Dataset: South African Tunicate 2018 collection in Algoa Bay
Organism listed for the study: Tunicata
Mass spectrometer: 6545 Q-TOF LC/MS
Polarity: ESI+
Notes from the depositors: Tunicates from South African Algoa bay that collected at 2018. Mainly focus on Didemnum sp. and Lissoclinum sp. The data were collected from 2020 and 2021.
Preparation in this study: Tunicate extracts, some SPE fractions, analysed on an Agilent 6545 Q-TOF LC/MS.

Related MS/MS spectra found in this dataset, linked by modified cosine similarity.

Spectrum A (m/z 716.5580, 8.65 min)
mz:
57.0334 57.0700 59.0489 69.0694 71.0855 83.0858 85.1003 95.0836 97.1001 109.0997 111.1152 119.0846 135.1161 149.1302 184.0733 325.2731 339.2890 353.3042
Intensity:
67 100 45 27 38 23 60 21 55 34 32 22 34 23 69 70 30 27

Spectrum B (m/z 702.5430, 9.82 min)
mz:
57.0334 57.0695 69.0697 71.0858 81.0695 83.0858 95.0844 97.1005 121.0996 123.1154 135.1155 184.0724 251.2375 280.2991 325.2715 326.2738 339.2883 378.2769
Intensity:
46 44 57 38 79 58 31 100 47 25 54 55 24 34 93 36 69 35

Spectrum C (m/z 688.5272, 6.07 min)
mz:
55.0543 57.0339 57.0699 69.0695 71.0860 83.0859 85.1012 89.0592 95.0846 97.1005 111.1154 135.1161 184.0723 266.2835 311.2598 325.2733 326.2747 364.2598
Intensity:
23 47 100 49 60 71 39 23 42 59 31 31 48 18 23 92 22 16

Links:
A - B: 14.0150 (+CH2)
A - C: 28.0308 (+C2H4)

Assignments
A: ether phosphatidylcholine; PC O-32:2; C40H78NO7P; [M+H]+.
B: Fragments: 339.2883 C21H39O3+, 97.1005 C7H13+, 81.0695 C6H9+. The ion is C39H77NO7P+. Estimated probability 1.00.
C: Main product ions: 325.2733 C20H37O3+, 83.0859 C6H11+, 71.0860 C5H11+, 57.0699 C4H9+. The ion is C38H75NO7P+. Estimated probability 0.98.
